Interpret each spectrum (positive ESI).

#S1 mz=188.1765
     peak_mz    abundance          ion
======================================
     100.075           11 C5H10NO+ loss of C4H12N2
     114.093            1 C6H12NO+ loss of C3H10N2
     117.101            3 C5H13N2O+ loss of C4H9N
     129.010            1
     147.027            2
     165.037            4
     171.149           15 C9H19N2O+ loss of NH3
     172.153            2
     179.061            2
     188.176          100  precursor
Result: Likely formula C9H21N3O ([M+H]+, ion C9H22N3O+). Class: Carboximidic acids and derivatives. Estimated probability 0.97. It comes off at 0.3 min.
Candidates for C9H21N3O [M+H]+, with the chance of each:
  N1-Acetylspermidine, CC(=O)NCCCNCCCCN, p=0.36
  something else, p=0.64

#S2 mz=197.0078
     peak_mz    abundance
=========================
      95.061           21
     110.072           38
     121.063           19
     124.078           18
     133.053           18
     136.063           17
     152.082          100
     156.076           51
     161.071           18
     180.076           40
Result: Unassigned. It comes off at 0.3 min.

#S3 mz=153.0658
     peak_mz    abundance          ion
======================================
      98.032            1
      98.983            1
     111.042            1
     113.967            1
     122.020            1
     122.140            1
     135.036            1
     136.040           16 C7H6NO2+ loss of NH3
     137.043            2
     153.066          100  precursor
Result: Likely formula C7H8N2O2 ([M+H]+, ion C7H9N2O2+). Estimated probability 0.92. It comes off at 0.4 min.
Candidates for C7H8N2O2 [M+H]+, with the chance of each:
  N1-Methyl-4-pyridone-3-carboxamide, Cn1ccc(=O)c(C(N)=O)c1, p=0.44
  3-amino-2-aminooxybenzaldehyde, NOc1c(N)cccc1C=O, p=0.06
  something else, p=0.50

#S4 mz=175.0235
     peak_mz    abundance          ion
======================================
      86.061            7
     111.008           21 C5H3O3+ loss of CH2O2 + H2O
     114.057            7
     129.017           59 C5H5O4+ loss of CH2O2
     139.003           92
     140.008            7
     147.028           11 C5H7O5+ loss of CO
     148.034            6
     157.013          100 C6H5O5+ loss of H2O
     158.084            9
Result: Composition C6H7O6+; not identified further. May be an in-source fragment. Estimated probability 1.00. It comes off at 0.4 min.

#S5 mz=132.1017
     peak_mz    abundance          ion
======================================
      76.041           13
      86.059            6 C4H8NO+ loss of C2H6O
      86.096          100 C5H12N+ loss of CH2O2
      87.097            6
      90.055           18 C3H8NO2+ loss of C3H6
      97.026            3
     114.091            4
     115.048           14
     132.102           94  precursor
Result: Likely formula C6H13NO2 ([M+H]+, ion C6H14NO2+). Class: Carboxylic acids and derivatives. Estimated probability 0.94. It comes off at 0.5 min.
Candidates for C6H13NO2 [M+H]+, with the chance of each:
  Leucine, CC(C)CC(N)C(=O)O, p=0.48
  Isoleucine, CCC(C)C(N)C(=O)O, p=0.06
  something else, p=0.46

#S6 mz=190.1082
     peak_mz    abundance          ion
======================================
     110.060           28 C6H8NO+ loss of C2H8O3
     129.052           17
     130.054           14
     144.101           21 C7H14NO2+ loss of CH2O2
     145.072           23
     148.046           13
     153.058           14
     171.077           14
     172.097          100 C8H14NO3+ loss of H2O
     190.108           53  precursor
Result: Composition C8H16NO4+; not identified further. Estimated probability 0.98. It comes off at 0.6 min.

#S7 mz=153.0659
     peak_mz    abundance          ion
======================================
     110.060            1 C6H8NO+ loss of HNCO
     136.039           11 C7H6NO2+ loss of NH3
     137.042            1
     153.066          100  precursor
Result: Likely formula C7H8N2O2 ([M+H]+, ion C7H9N2O2+). Estimated probability 0.94. It comes off at 0.6 min.
Candidates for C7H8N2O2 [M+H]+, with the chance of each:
  N1-Methyl-4-pyridone-3-carboxamide, Cn1ccc(=O)c(C(N)=O)c1, p=0.30
  1,5,6,7-tetrahydrocyclopenta[d]pyrimidine-2,4-dione, O=c1[nH]c2c(c(=O)[nH]1)CCC2, p=0.03
  something else, p=0.67

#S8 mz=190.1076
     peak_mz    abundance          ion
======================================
      76.039           47   C2H6NO2+
      97.067           18
     115.078           18
     130.086           18 C6H12NO2+ loss of C2H4O2
     144.136           17
     148.100           23
     154.088           24 C8H12NO2+ loss of 2 H2O
     155.095           19
     172.096          100 C8H14NO3+ loss of H2O
     190.108           57  precursor
Result: Composition C8H16NO4+; not identified further. Estimated probability 0.99. It comes off at 0.8 min.

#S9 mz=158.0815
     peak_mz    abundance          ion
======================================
      83.049          100 C5H7O+ loss of C2H5NO2
      84.055           10
      97.062            7
     106.992           13
     113.965            7
     123.044            7 C7H7O2+ loss of H2O + NH3
     125.004            6
     130.068            9
     142.090            9
     158.079           50
Result: Composition C7H12NO3+; not identified further. Estimated probability 0.91. It comes off at 1.3 min.

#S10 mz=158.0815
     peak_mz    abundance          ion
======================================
      83.049          100 C5H7O+ loss of C2H5NO2
      99.043            6 C5H7O2+ loss of C2H5NO
     100.075            6 C5H10NO+ loss of C2H2O2
     106.988            6
     114.972            6
     127.037            6
     134.097            6
     144.062            8
     153.953            5
     158.083           48  precursor
Result: Composition C7H12NO3+; not identified further. Estimated probability 0.96. It comes off at 1.3 min.

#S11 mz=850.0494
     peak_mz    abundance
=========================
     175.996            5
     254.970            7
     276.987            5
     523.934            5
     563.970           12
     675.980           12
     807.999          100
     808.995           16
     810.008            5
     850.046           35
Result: Unknown. It comes off at 1.4 min.

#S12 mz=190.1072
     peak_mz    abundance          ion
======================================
      85.088           21
     129.091           20 C7H13O2+ loss of CH3NO2
     137.059           57 C8H9O2+ loss of 2 H2O + NH3
     144.041           21
     144.063           19
     159.973           17
     167.976           38
     172.096           55 C8H14NO3+ loss of H2O
     179.009           21
     190.104          100
Result: Composition C8H16NO4+; not identified further. Estimated probability 0.91. It comes off at 1.4 min.

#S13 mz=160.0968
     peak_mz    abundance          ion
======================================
      76.040          100 C2H6NO2+ loss of C5H8O
      83.049           12 C5H7O+ loss of C2H7NO2
      85.065           69 C5H9O+ loss of C2H5NO2
      86.098            4
      97.969           12
     100.078            4
     113.962            6
     131.976            5
     141.961           10
     160.095           76  precursor
Result: Likely formula C7H13NO3 ([M+H]+, ion C7H14NO3+). Estimated probability 0.97. It comes off at 1.5 min.
Candidates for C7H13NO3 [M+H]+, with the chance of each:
  Gly-C5:0, CCCCC(=O)NCC(=O)O, p=0.07
  Isovalerylglycine, CC(C)CC(=O)NCC(=O)O, p=0.07
  something else, p=0.86

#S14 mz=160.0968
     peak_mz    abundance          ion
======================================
      76.039           70 C2H6NO2+ loss of C5H8O
      77.043            6
      84.053            8
      85.065           40 C5H9O+ loss of C2H5NO2
     113.963            4
     114.092            3 C6H12NO+ loss of CH2O2
     131.994            3
     141.960            3
     145.059            2
     160.097          100  precursor
Result: Likely formula C7H13NO3 ([M+H]+, ion C7H14NO3+). Estimated probability 0.96. It comes off at 1.5 min.
Candidates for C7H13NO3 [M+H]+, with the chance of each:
  Gly-C5:0, CCCCC(=O)NCC(=O)O, p=0.07
  Isovalerylglycine, CC(C)CC(=O)NCC(=O)O, p=0.07
  something else, p=0.86

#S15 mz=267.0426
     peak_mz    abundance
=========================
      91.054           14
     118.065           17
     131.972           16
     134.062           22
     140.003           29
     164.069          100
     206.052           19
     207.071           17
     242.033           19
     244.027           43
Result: No confident match or formula. It comes off at 1.6 min.

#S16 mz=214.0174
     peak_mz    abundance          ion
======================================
      79.054            9      C6H7+
      86.100            9
     107.047           11
     132.043           10 C8H6NO+ loss of H2O3S
     133.053            8
     134.060          100 C8H8NO+ loss of SO3
     135.061           11
     161.994            8
     169.124            8
     196.008            8
Result: Likely formula C8H7NO4S ([M+H]+, ion C8H8NO4S+). Estimated probability 0.99. It comes off at 1.6 min.
Candidates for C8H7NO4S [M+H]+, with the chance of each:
  Indoxyl sulfate, O=S(=O)(O)Oc1c[nH]c2ccccc12, p=0.32
  something else, p=0.68

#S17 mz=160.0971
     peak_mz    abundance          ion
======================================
      76.039           74 C2H6NO2+ loss of C5H8O
      77.042            4
      85.065           61 C5H9O+ loss of C2H5NO2
     113.964            5
     114.094            3
     115.976            3
     138.058            4
     141.956            5
     142.085            3
     160.097          100  precursor
Result: Likely formula C7H13NO3 ([M+H]+, ion C7H14NO3+). Estimated probability 0.97. It comes off at 1.8 min.
Candidates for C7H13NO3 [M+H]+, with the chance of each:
  Gly-C5:0, CCCCC(=O)NCC(=O)O, p=0.07
  Isovalerylglycine, CC(C)CC(=O)NCC(=O)O, p=0.07
  something else, p=0.86

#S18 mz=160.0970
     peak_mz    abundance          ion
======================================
      76.040          100 C2H6NO2+ loss of C5H8O
      85.065           36 C5H9O+ loss of C2H5NO2
      86.068           10
     113.964            6
     114.090            7 C6H12NO+ loss of CH2O2
     141.960            7
     142.085           10
     160.096           91  precursor
Result: Likely formula C7H13NO3 ([M+H]+, ion C7H14NO3+). Estimated probability 0.97. It comes off at 1.8 min.
Candidates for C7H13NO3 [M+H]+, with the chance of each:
  Gly-C5:0, CCCCC(=O)NCC(=O)O, p=0.07
  Isovalerylglycine, CC(C)CC(=O)NCC(=O)O, p=0.07
  something else, p=0.86

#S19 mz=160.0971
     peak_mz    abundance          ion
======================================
      76.039          100 C2H6NO2+ loss of C5H8O
      77.043            4
      85.065           47 C5H9O+ loss of C2H5NO2
      97.967            5
     114.093            6 C6H12NO+ loss of CH2O2
     131.975            3
     142.084            4
     155.012            3
     160.097           76  precursor
Result: Likely formula C7H13NO3 ([M+H]+, ion C7H14NO3+). Class: Carboxylic acids and derivatives. Estimated probability 0.98. It comes off at 1.9 min.
Candidates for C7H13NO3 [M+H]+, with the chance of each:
  Gly-C5:0, CCCCC(=O)NCC(=O)O, p=0.07
  Isovalerylglycine, CC(C)CC(=O)NCC(=O)O, p=0.07
  something else, p=0.86

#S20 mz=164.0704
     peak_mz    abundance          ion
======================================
     104.074           11
     117.055           10
     118.065           80 C8H8N+ loss of CH2O2
     120.081           40 C8H10N+ loss of CO2
     122.031           12
     135.944           11
     136.076           10 C8H10NO+ loss of CO
     145.010           11
     162.044           12
     164.069          100  precursor
Result: Likely formula C9H9NO2 ([M+H]+, ion C9H10NO2+). Estimated probability 0.97. It comes off at 1.9 min.

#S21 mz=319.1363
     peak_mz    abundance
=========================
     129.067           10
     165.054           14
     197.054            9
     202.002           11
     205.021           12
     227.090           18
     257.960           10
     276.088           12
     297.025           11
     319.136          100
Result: Unassigned. It comes off at 2.3 min.

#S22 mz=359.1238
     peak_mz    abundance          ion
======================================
     105.034           52     C7H5O+
     106.040           14
     180.068          100
     181.063           10
     210.043            7
     234.100            6
     236.084            6
     309.150            6
     315.058            6
     336.011            6
Result: Composition C18H19N2O6+; not identified further. Estimated probability 0.99. It comes off at 2.6 min.

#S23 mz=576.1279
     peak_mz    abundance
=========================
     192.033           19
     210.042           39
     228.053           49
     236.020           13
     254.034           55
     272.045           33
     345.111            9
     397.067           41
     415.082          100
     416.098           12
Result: Not annotated. It comes off at 2.7 min.

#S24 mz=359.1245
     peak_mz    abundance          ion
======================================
     105.033           61     C7H5O+
     106.035            3
     180.065          100  C9H10NO3+
     181.067           11
Result: Composition C18H19N2O6+; not identified further. Class: Benzene and substituted derivatives. Estimated probability 0.99. It comes off at 2.7 min.

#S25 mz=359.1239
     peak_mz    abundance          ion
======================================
     105.034           57     C7H5O+
     180.066          100  C9H10NO3+
     181.067           12
Result: Composition C18H19N2O6+; not identified further. Class: Benzene and substituted derivatives. Estimated probability 0.99. It comes off at 2.7 min.

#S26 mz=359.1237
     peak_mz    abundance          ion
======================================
     105.033           61     C7H5O+
     180.066          100  C9H10NO3+
     181.069           10
Result: Composition C18H19N2O6+; not identified further. Estimated probability 0.99. It comes off at 2.7 min.

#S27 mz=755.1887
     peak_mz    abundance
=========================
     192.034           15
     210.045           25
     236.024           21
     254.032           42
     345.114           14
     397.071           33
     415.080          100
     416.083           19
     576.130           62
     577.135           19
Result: No confident match or formula. It comes off at 2.8 min.

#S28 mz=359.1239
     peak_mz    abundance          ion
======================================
     105.033           62     C7H5O+
     106.037            3
     180.065          100  C9H10NO3+
     181.068           14
Result: Composition C18H19N2O6+; not identified further. Estimated probability 0.99. It comes off at 2.9 min.

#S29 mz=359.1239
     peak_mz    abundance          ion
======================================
     105.033           57     C7H5O+
     106.037            4
     180.065          100  C9H10NO3+
     181.069           11
Result: Composition C18H19N2O6+; not identified further. Estimated probability 0.99. It comes off at 2.9 min.

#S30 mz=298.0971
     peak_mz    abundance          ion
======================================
     126.054            3
     136.061          100    C5H6N5+
     137.066            5
     145.031            4
     298.097           31  precursor
Result: [M+H]+ of C11H15N5O3S: 5'-methylthioadenosine, CSCC1OC(n2cnc3c(N)ncnc32)C(O)C1O, or an isomer much like it. Class: 5'-deoxyribonucleosides. Estimated probability 0.94. It comes off at 2.9 min.
Candidates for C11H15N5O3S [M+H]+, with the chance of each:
  5'-methylthioadenosine, CSCC1OC(n2cnc3c(N)ncnc32)C(O)C1O, p=0.50
  something else, p=0.50

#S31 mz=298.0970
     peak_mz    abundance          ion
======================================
     126.055            4
     136.062          100    C5H6N5+
     137.063            9
     255.133            3
     298.097           26  precursor
Result: [M+H]+ of C11H15N5O3S: 5'-methylthioadenosine, CSCC1OC(n2cnc3c(N)ncnc32)C(O)C1O, or an isomer much like it. Estimated probability 0.93. It comes off at 2.9 min.
Candidates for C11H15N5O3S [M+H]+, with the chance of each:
  5'-methylthioadenosine, CSCC1OC(n2cnc3c(N)ncnc32)C(O)C1O, p=0.49
  something else, p=0.51

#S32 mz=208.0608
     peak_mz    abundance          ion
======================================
     144.045            5 C9H6NO+ loss of CH2O2 + H2O
     162.055          100 C9H8NO2+ loss of CH2O2
     163.057            8
     190.050           14 C10H8NO3+ loss of H2O
     208.060           42  precursor
Result: Composition C10H10NO4+; not identified further. Estimated probability 1.00. It comes off at 3.1 min.

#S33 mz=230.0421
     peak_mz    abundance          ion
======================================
     116.069           21
     130.053           13
     132.101            9
     137.059           10 C8H9O2+ loss of C2NNaO2
     148.056           13
     149.059          100 C9H9O2+ loss of CNNaO2
     169.087            8
     177.056            8
     214.145           18
     230.043           90  precursor
Result: Likely formula C10H9NO4 ([M+Na]+, ion C10H9NNaO4+). This ion alone may not settle the call. Estimated probability 0.91. It comes off at 3.1 min.

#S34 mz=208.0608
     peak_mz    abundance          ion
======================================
     162.055          100 C9H8NO2+ loss of CH2O2
     163.060            8
     190.051           20 C10H8NO3+ loss of H2O
     208.061           41  precursor
Result: Composition C10H10NO4+; not identified further. Estimated probability 1.00. It comes off at 3.1 min.

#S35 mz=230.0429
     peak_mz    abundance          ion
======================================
     100.075           10
     103.054            9      C8H7+
     148.055            9
     149.060           98 C9H9O2+ loss of CNNaO2
     155.065            9
     168.135            8
     183.089            8
     184.095           10
     214.144           28
     230.042          100  precursor
Result: Likely formula C10H9NO4 ([M+Na]+, ion C10H9NNaO4+). This ion alone may not settle the call. Estimated probability 0.90. It comes off at 3.1 min.

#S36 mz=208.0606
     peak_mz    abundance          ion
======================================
     134.061            4 C8H8NO+ loss of C2H2O3
     144.044            5 C9H6NO+ loss of CH2O2 + H2O
     162.055          100 C9H8NO2+ loss of CH2O2
     163.059            9
     190.050           21 C10H8NO3+ loss of H2O
     208.060           55  precursor
Result: Composition C10H10NO4+; not identified further. Estimated probability 1.00. It comes off at 3.1 min.

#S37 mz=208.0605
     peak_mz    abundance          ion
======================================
     144.046            4 C9H6NO+ loss of CH2O2 + H2O
     162.055          100 C9H8NO2+ loss of CH2O2
     163.058            9
     190.049           24 C10H8NO3+ loss of H2O
     208.060           54  precursor
Result: Composition C10H10NO4+; not identified further. Estimated probability 1.00. It comes off at 3.1 min.

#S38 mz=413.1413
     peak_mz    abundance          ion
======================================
     136.061           56
     137.061            6
     162.042           30   C6H4N5O+
     163.040            4
     190.049            7
     208.061           12
     281.100          100 C10H13N6O4+
     282.099            7
     411.180            6
     413.143           10  precursor
Result: [M+H]+ of C15H20N6O8. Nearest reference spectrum N6-Threonylcarbamoyladenosine, CC(O)C(NC(=O)Nc1ncnc2c1ncn2C1OC(CO)C(O)C1O)C(=O)O; the fit is partial, so an isomer is as likely. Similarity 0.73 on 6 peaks. It comes off at 3.2 min.

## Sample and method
Organism: Mus musculus
Mass spectrometer: Bruker impact HD (Q-TOF)
Study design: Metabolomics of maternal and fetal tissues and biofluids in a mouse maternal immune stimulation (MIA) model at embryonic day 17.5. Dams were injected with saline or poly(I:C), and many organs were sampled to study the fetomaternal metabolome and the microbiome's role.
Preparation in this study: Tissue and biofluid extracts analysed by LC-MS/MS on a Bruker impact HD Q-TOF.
Time: embryonic day 17.5
Material: urine
Treatment: poly(I:C) (maternal immune stimulation)
Project: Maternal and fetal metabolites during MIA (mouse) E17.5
Keywords: Microbiome, pregnancy, fetomaternal
